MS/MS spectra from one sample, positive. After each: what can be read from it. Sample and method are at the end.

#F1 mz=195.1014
195.1004 (100, C11H15O3+ (precursor)), 177.0899 (26, C11H13O2+ (H2O lost)), 177.0538 (11), 167.9373 (4), 167.0692 (5, C9H11O3+ (C2H4 lost)), 163.0383 (4), 157.0405 (4), 153.0897 (9, C9H13O2+ (C2H2O lost)), 153.0542 (7, C8H9O3+ (C3H6 lost)), 152.0232 (3), 149.9930 (4), 149.0959 (15, C10H13O+ (CH2O2 lost)), 149.0588 (11, C9H9O2+ (C2H6O lost)), 148.9956 (4), 137.0584 (3, C8H9O2+ (C3H6O lost)), 135.0800 (8, C9H11O+ (C2H4O2 lost)), 135.0430 (6, C8H7O2+ (C3H8O lost)), 133.0850 (5), 123.0788 (4, C8H11O+ (C3H4O2 lost)), 121.1003 (6, C9H13+ (C2H2O3 lost)), 121.0637 (7, C8H9O+ (C3H6O2 lost)), 109.0639 (4, C7H9O+ (C4H6O2 lost)), 107.0846 (6, C8H11+ (C3H4O3 lost)), 89.0591 (19), 53.0055 (3)
Call: Likely formula C11H14O3 ([M+H]+, ion C11H15O3+). Confidence 0.96. RT 0.4 min.

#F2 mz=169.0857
169.0852 (100, C9H13O3+ (precursor)), 151.0750 (14, C9H11O2+ (H2O lost)), 151.0380 (7), 141.0542 (12, C7H9O3+ (C2H4 lost)), 127.0382 (9, C6H7O3+ (C3H6 lost)), 123.0795 (16, C8H11O+ (CH2O2 lost)), 123.0435 (5, C7H7O2+ (C2H6O lost)), 109.0644 (13, C7H9O+ (C2H4O2 lost)), 109.0277 (5, C6H5O2+ (C3H8O lost)), 104.9373 (4), 85.0276 (4, C4H5O2+ (C5H8O lost)), 84.9588 (4), 73.0929 (4)
Call: Likely formula C9H12O3 ([M+H]+, ion C9H13O3+). Confidence 0.91. RT 0.4 min.

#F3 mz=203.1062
203.1053 (100, C13H15O2+ (precursor)), 185.0959 (2), 175.1107 (11, C12H15O+ (CO lost)), 175.0749 (5, C11H11O2+ (C2H4 lost)), 161.0952 (26, C11H13O+ (C2H2O lost)), 159.1172 (1), 157.8950 (2), 157.1007 (2, C12H13+ (CH2O2 lost)), 106.0000 (1), 71.0930 (1), 69.1003 (1)
Call: Ion formula C13H15O2+; adduct and structure open. Confidence 1.00. RT 0.5 min.

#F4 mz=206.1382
206.1366 (100, C9H20NO4+ (precursor)), 188.1046 (3), 188.0687 (2), 178.1210 (2), 178.0848 (3), 178.0495 (2), 174.1113 (13, C8H16NO3+ (CH4O lost)), 160.0957 (11, C7H14NO3+ (C2H6O lost)), 147.0642 (2, C6H11O4+ (C3H9N lost)), 146.0588 (2), 142.0852 (2, C7H12NO2+ (C2H8O2 lost)), 132.1010 (2, C6H14NO2+ (C3H6O2 lost)), 118.0852 (12, C5H12NO2+ (C4H8O2 lost)), 113.0584 (1, C6H9O2+ (C3H11NO2 lost)), 102.0539 (2, C4H8NO2+ (C5H12O2 lost)), 99.0433 (3, C5H7O2+ (C4H13NO2 lost)), 98.0589 (3, C5H8NO+ (C4H12O3 lost)), 88.0748 (1, C4H10NO+ (C5H10O3 lost)), 75.0434 (1, C3H7O2+ (C6H13NO2 lost)), 74.0593 (3, C3H8NO+ (C6H12O3 lost)), 69.0329 (2, C4H5O+ (C5H15NO3 lost)), 62.0596 (1, C2H8NO+ (C7H12O3 lost))
Call: Ion formula C9H20NO4+; adduct and structure open. Confidence 0.99. RT 0.9 min.
Possible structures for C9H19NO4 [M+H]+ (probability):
- CC(C)CC(NC(C)C(O)O)C(=O)O, p=10%
- other, p=90%

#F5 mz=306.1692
306.1685 (100, C17H24NO4+ (precursor)), 288.1589 (1), 288.1239 (1), 288.0870 (1), 288.0132 (1), 274.1425 (6, C16H20NO3+ (CH4O lost)), 260.0895 (1), 256.1330 (1), 187.0953 (7, C9H15O4+ (C8H9N lost)), 130.0858 (1, C6H12NO2+ (C11H12O2 lost)), 96.0800 (3, C6H10N+)
Call: Ion formula C17H24NO4+; adduct and structure open. Confidence 0.99. RT 2.0 min.
Possible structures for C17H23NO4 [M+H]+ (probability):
- COC1CC=C2CCN3CCCC4(O)COC(=O)C=C4C23C1, p=6%
- Anisodamine, CN1C2CC(OC(=O)C(CO)c3ccccc3)CC1C(O)C2, p=5%
- other, p=89%

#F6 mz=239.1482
239.1452 (10, C10H23O6+ (precursor)), 195.1219 (5, C8H19O5+ (C2H4O lost)), 177.1111 (7, C8H17O4+ (C2H6O2 lost)), 151.0955 (7, C6H15O4+ (C4H8O2 lost)), 133.0850 (66, C6H13O3+ (C4H10O3 lost)), 130.0854 (2), 107.0694 (8, C4H11O3+ (C6H12O3 lost)), 89.0589 (100, C4H9O2+ (C6H14O4 lost))
Call: Ion formula C10H23O6+; adduct and structure open. May be an in-source fragment. Confidence 1.00. RT 2.1 min.

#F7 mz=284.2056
240.1512 (3), 239.1475 (100, C10H23O6+ (C2H7N lost)), 195.1218 (6, C8H19O5+ (C4H11NO lost)), 177.1111 (12), 151.0956 (8, C6H15O4+ (C6H15NO2 lost)), 133.0850 (62, C6H13O3+ (C6H17NO3 lost)), 107.0694 (3), 89.0589 (38, C4H9O2+ (C8H21NO4 lost))
Call: Likely formula C12H26O6 ([M+NH4]+, ion C12H30NO6+). Class: Organooxygen compounds. Confidence 0.92. RT 2.1 min.
Possible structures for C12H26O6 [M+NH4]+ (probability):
- 3,6,9,12,15-Pentaoxaheptadecan-1-ol, CCOCCOCCOCCOCCOCCO, p=52%
- other, p=48%

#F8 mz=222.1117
222.1108 (100, C12H16NO3+ (precursor)), 204.1007 (58, C12H14NO2+ (H2O lost)), 204.0654 (2), 194.0802 (1), 176.1059 (18, C11H14NO+ (CH2O2 lost))
Call: Likely formula C12H15NO3 ([M+H]+, ion C12H16NO3+). Confidence 0.92. RT 2.2 min.

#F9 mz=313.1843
313.1805 (27, C13H29O8+ (precursor)), 296.1111 (2), 295.1285 (4), 269.1582 (3), 267.1339 (2), 267.1027 (2), 225.1321 (2), 207.1214 (9, C9H19O5+ (C4H10O3 lost)), 195.1218 (10, C8H19O5+ (C5H10O3 lost)), 177.1111 (5, C8H17O4+ (C5H12O4 lost)), 163.0955 (16, C7H15O4+ (C6H14O4 lost)), 151.0955 (26, C6H15O4+ (C7H14O4 lost)), 145.0850 (43, C7H13O3+ (C6H16O5 lost)), 133.0850 (79, C6H13O3+ (C7H16O5 lost)), 119.0696 (5, C5H11O3+ (C8H18O5 lost)), 107.0695 (14, C4H11O3+), 101.0589 (100, C5H9O2+), 89.0589 (99, C4H9O2+), 87.0433 (5, C4H7O2+), 59.0486 (2), 57.0330 (10, C3H5O+)
Call: Likely formula C13H28O8 ([M+H]+, ion C13H29O8+). Class: Glycerolipids. Confidence 0.98. RT 2.3 min.
Possible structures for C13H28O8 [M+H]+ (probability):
- OCCOCCOCCOCC(O)COCCOCCO (in silico), p=13%
- OCCOCCOCCOCC(CO)OCCOCCO, p=8%
- OCCOCCOCC(COCCO)OCCOCCO, p=4%
- pentaerythritol ethoxylate (3/4 EO/OH), OCCOCC(COCCO)(COCCO)COCCO, p=3%
- other, p=72%

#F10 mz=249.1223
249.1221 (94, C13H17N2O3+ (precursor)), 231.1115 (100, C13H15N2O2+ (H2O lost))
Call: Ion formula C13H17N2O3+; adduct and structure open. Confidence 0.96. RT 2.4 min.

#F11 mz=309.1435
309.1432 (100, C15H21N2O5+ (precursor)), 292.1517 (1), 292.1163 (7, C15H18NO5+ (NH3 lost)), 292.0795 (1), 291.1321 (21, C15H19N2O4+ (H2O lost)), 291.0961 (10), 281.1489 (1), 281.1132 (1), 277.1169 (6, C14H17N2O4+ (CH4O lost)), 277.0805 (1), 274.1056 (3, C15H16NO4+ (H2O + NH3 lost)), 273.1219 (4, C15H17N2O3+ (2 H2O lost)), 273.0841 (1), 265.1525 (3, C14H21N2O3+ (CO2 lost)), 265.1191 (1), 264.1210 (2, C14H18NO4+ (CH3NO lost)), 264.0839 (1), 263.1386 (4), 263.1056 (3), 259.1059 (1, C14H15N2O3+ (CH6O2 lost)), 253.1426 (1, C14H21O4+ (CN2O lost)), 250.1060 (1, C13H16NO4+ (C2H5NO lost)), 249.1239 (2), 249.0853 (1, C12H13N2O4+ (C3H8O lost)), 247.1431 (3, C14H19N2O2+ (CH2O3 lost)), 246.1107 (2, C14H16NO3+ (CH5NO2 lost)), 245.1269 (1, C14H17N2O2+ (CH2O2 + H2O lost)), 235.1087 (1), 221.0926 (1), 220.0954 (1, C12H14NO3+ (C3H7NO2 lost)), 219.1125 (1), 204.1010 (1, C12H14NO2+ (C3H7NO3 lost)), 168.0645 (1, C8H10NO3+ (C7H11NO2 lost)), 162.0754 (4, C6H12NO4+ (C9H9NO lost)), 123.0783 (1), 120.0800 (7, C8H10N+ (C7H11NO5 lost))
Call: Ion formula C15H21N2O5+; adduct and structure open. Confidence 1.00. RT 2.5 min.

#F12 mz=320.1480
320.1479 (100, C17H22NO5+ (precursor)), 303.1316 (1), 302.1401 (2), 302.1064 (3), 292.1161 (1), 276.1578 (10, C16H22NO3+ (CO2 lost)), 274.1419 (1), 274.1042 (1), 258.1474 (12, C16H20NO2+ (CH2O3 lost)), 256.0952 (1), 248.1267 (1, C14H18NO3+ (C3H4O2 lost)), 230.1526 (19, C15H20NO+ (C2H2O4 lost)), 230.1172 (1), 221.0918 (1), 202.1570 (1), 202.1212 (1), 168.1006 (2, C9H14NO2+ (C8H8O3 lost))
Call: Ion formula C17H22NO5+; adduct and structure open. Confidence 0.98. RT 2.5 min.

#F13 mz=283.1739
283.1736 (7, C12H27O7+ (precursor)), 239.1477 (3, C10H23O6+ (C2H4O lost)), 195.1216 (3, C8H19O5+ from *OCCOCCOCCOCCO), 177.1110 (13, C8H17O4+ from *CCOCCOCCOCCO), 151.0955 (3, C6H15O4+ from *OCCOCCOCCO), 134.0883 (2), 133.0850 (71, C6H13O3+ from *CCOCCOCCO), 107.0694 (7), 90.0621 (2), 89.0589 (100, C4H9O2+ from *CCOCCO)
Call: Level 2: Hexaethylene glycol | C12H26O7 | [M+H]+ | OCCOCCOCCOCCOCCOCCO. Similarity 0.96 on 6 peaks. RT 2.6 min.

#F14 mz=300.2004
286.0927 (3), 283.1728 (48, C12H27O7+ (NH3 lost)), 282.1697 (7), 282.1317 (8), 282.0938 (10), 272.1288 (3), 268.1169 (4), 268.0787 (10), 264.1219 (4), 264.0854 (7), 254.0998 (5), 240.1544 (4), 240.1222 (5), 240.0846 (5), 239.1471 (4), 236.1267 (3), 236.0903 (6), 222.0738 (4), 211.1214 (2), 208.0957 (4), 200.0693 (2), 195.1217 (5, C8H19O5+ from *OCCOCCOCCOCCO), 187.1072 (6), 177.1109 (28), 157.0751 (8), 154.0479 (3), 152.8446 (2), 144.9218 (3), 141.1013 (4), 133.0849 (100, C6H13O3+ from *CCOCCOCCO), 127.1229 (3), 107.0695 (7, C4H11O3+ from *OCCOCCO), 89.9259 (2), 89.0589 (82, C4H9O2+ from *CCOCCO), 70.0646 (5), 52.9762 (2)
Call: C12H26O7, seen as [M+NH4]+; assigned to Hexaethylene glycol, OCCOCCOCCOCCOCCOCCO. Confidence 0.91. RT 2.6 min.
Possible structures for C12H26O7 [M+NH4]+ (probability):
- Hexaethylene glycol, OCCOCCOCCOCCOCCOCCO, p=91%
- other, p=9%

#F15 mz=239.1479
222.1108 (5), 221.1281 (13), 221.0963 (9), 221.0574 (7), 211.1457 (3), 211.1100 (11), 211.0722 (9), 207.0754 (7), 207.0390 (4), 197.1305 (3), 197.0941 (5), 195.1194 (4), 193.0999 (7), 193.0840 (6), 183.0785 (4), 179.1055 (3), 179.0809 (5), 179.0686 (4), 179.0455 (2), 177.1120 (8), 175.0742 (3), 169.0995 (3), 165.0899 (3), 165.0654 (3), 165.0538 (3), 161.0592 (2), 151.0956 (6, C6H15O4+ (C4H8O2 lost)), 151.0751 (3), 137.0584 (2), 136.0742 (3), 136.0384 (8), 133.0850 (69, C6H13O3+ (C4H10O3 lost)), 122.0585 (3), 107.0693 (7, C4H11O3+ (C6H12O3 lost)), 95.0483 (3), 89.0589 (100, C4H9O2+ (C6H14O4 lost))
Call: Likely formula C10H22O6 ([M+H]+, ion C10H23O6+). Confidence 0.96. RT 2.6 min.
Possible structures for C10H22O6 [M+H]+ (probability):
- pentaethylene glycol, OCCOCCOCCOCCOCCO, p=40%
- other, p=60%

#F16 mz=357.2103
357.2097 (7, C15H33O9+ (precursor)), 339.2438 (6), 321.2357 (3), 207.1212 (4), 195.1217 (13, C8H19O5+ (C7H14O4 lost)), 189.1117 (2), 177.1112 (10, C8H17O4+ (C7H16O5 lost)), 163.0957 (4, C7H15O4+ (C8H18O5 lost)), 151.0957 (12, C6H15O4+), 145.0850 (19, C7H13O3+), 134.0886 (6), 133.0851 (100, C6H13O3+), 119.0696 (3), 107.0695 (10, C4H11O3+), 101.0589 (26, C5H9O2+), 90.0622 (3), 89.0590 (91, C4H9O2+), 87.0434 (6, C4H7O2+), 57.0330 (4)
Call: Ion formula C15H33O9+; adduct and structure open. Class: Glycerolipids. Confidence 1.00. RT 2.7 min.

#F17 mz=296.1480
296.1475 (100, C15H22NO5+ (precursor)), 279.1339 (1), 278.1371 (2, C15H20NO4+ (H2O lost)), 278.0991 (2), 264.1209 (1, C14H18NO4+ (CH4O lost)), 254.1374 (4, C13H20NO4+ (C2H2O lost)), 251.1460 (2), 250.1424 (27, C14H20NO3+ (CH2O2 lost)), 250.1088 (1), 239.1096 (1), 238.1061 (10, C12H16NO4+ (C3H6O lost)), 232.1320 (2, C14H18NO2+ (CH2O2 + H2O lost)), 223.1316 (4, C13H19O3+ (C2H3NO2 lost)), 222.1113 (2, C12H16NO3+ (C3H6O2 lost)), 218.1164 (1, C13H16NO2+ (C2H6O3 lost)), 208.1319 (5, C12H18NO2+ (C3H4O3 lost)), 206.0802 (1), 205.1208 (1), 192.1004 (5, C11H14NO2+ (C4H8O3 lost)), 191.1056 (8, C12H15O2+ (C3H7NO3 lost)), 190.1215 (1, C12H16NO+ (C3H6O4 lost)), 186.0748 (1, C8H12NO4+ (C7H10O lost)), 181.1212 (1), 178.0852 (1, C10H12NO2+ (C5H10O3 lost)), 172.1109 (1), 165.0901 (11, C10H13O2+ (C5H9NO3 lost)), 163.1109 (1), 161.0953 (1), 160.0746 (2, C10H10NO+ (C5H12O4 lost)), 149.0952 (6, C10H13O+ (C5H9NO4 lost)), 140.0695 (1), 132.0799 (1), 111.0796 (1), 74.0230 (1, C2H4NO2+)
Call: Likely formula C15H21NO5 ([M+H]+, ion C15H22NO5+). Confidence 0.94. RT 2.8 min.

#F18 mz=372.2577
328.2026 (6), 327.1994 (34, C14H31O8+ (C2H7N lost)), 283.1736 (7, C12H27O7+ (C4H11NO lost)), 239.1474 (6, C10H23O6+ (C6H15NO2 lost)), 221.1370 (3), 195.1217 (2), 178.1145 (2), 177.1111 (28, C8H17O4+ (C8H21NO4 lost)), 151.0954 (2), 134.0883 (7), 133.0851 (100, C6H13O3+), 107.0695 (5, C4H11O3+), 90.0622 (3), 89.0590 (69, C4H9O2+)
Call: Likely formula C16H34O8 ([M+NH4]+, ion C16H38NO8+). Class: Organooxygen compounds. Confidence 0.98. RT 2.9 min.
Possible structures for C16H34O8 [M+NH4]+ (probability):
- CCOCCOCCOCCOCCOCCOCCOCCO, p=30%
- other, p=70%

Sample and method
Source given for the study: environmental samples
Acquired on: LTQ Orbitrap Elite
Material: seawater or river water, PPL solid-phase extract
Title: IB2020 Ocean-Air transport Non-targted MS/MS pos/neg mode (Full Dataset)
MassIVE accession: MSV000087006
